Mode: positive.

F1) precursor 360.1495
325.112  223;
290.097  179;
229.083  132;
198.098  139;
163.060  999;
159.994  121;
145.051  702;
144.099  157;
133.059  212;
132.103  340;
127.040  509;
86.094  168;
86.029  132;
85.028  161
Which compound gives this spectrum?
Main product ions: 163.060 C6H11O5+, 127.040 C6H7O3+. The ion is C12H26NO11+. Confidence 0.99. Elutes at 0.3 min.

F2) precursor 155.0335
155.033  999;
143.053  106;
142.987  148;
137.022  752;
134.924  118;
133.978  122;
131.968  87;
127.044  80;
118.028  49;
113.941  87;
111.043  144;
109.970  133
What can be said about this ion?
Fragments: 137.022 C7H5O3+, 111.043 C6H7O2+. Likely formula C7H6O4 ([M+H]+, ion C7H7O4+). Confidence 0.96. Elutes at 1.0 min.
Structure candidates for C7H6O4 [M+H]+, most likely first: 2,5-dihydroxybenzoic acid, O=C(O)c1cc(O)ccc1O: 28%; 4-acetyl-4H-pyran-2,3-dione, CC(=O)C1C=COC(=O)C1=O: 6%; none of these: 66%

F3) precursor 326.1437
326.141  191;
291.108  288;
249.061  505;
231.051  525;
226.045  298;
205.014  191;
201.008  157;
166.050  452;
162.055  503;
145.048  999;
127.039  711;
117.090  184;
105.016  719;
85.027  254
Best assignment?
Fragments: 249.061 C9H13O8+, 231.051 C9H11O7+, 145.048 C6H9O4+, 127.039 C6H7O3+. The ion is C12H24NO9+. Confidence 0.99. Elutes at 1.4 min.

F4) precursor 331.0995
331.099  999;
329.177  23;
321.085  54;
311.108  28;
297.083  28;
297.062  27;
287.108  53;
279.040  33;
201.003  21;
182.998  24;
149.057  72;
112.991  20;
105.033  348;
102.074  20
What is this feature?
Likely formula C12H20O9 ([M+Na]+, ion C12H20NaO9+). This ion alone may not settle the call. Confidence 0.92. Elutes at 1.4 min.

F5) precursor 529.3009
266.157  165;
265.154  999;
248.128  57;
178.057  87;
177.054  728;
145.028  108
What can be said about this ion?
Peaks explained: 265.154 C14H21N2O3+, 177.054 C10H9O3+. The ion is C28H41N4O6+. Confidence 0.99. Elutes at 1.5 min.

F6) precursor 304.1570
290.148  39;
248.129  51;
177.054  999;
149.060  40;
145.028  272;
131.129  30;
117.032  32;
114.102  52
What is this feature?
Fragments: 248.129 C14H18NO3+, 177.054 C10H9O3+, 145.028 C9H5O2+. The ion is C17H22NO4+. Confidence 0.99. Elutes at 1.7 min.

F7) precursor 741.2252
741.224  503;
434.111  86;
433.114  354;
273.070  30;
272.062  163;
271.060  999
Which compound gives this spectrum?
Assigned ions: 433.114 C21H21O10+, 271.060 C15H11O5+. The ion is C33H41O19+. Confidence 1.00. Elutes at 2.1 min.
Structure candidates, most likely first: Pelargonidin 3-robinobioside-5-glucoside, CC1OC(OCC2OC(Oc3cc4c(OC5OC(CO)C(O)C(O)C5O)cc(O)cc4[o+]c3-c3ccc(O)cc3)C(O)C(O)C2O)C(O)C(O)C1O as [M]+: 15%; CC1OC(OC2C(Oc3cc(O)c4c(=O)cc(-c5ccc(OC6OC(CO)C(O)C(O)C6O)cc5)oc4c3)OC(CO)C(O)C2O)C(O)C(O)C1O as [M+H]+: 6%; CC1OC(OCC2OC(Oc3cc4c(O)cc(OC5OC(CO)C(O)C(O)C5O)cc4[o+]c3-c3ccc(O)cc3)C(O)C(O)C2O)C(O)C(O)C1O as [M]+: 3%; none of these: 76%

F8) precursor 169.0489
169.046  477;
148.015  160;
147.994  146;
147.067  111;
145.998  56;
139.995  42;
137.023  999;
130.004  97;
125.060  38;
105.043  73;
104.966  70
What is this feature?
The ion is C8H9O4+. Possibly formed in the source. Confidence 1.00. Elutes at 2.4 min.

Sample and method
Organism or sample type: Citrus sinensis
Instrument: maXis 4G
Preparation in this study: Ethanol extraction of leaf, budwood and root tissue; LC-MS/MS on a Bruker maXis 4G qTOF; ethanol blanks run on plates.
Material: Budwood
Strain: Ruby Red scion
Setting: orchard grove
Disease rating: 4.5
Health: Sick
Genotype: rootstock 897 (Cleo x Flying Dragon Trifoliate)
Extract: ethanol
Study: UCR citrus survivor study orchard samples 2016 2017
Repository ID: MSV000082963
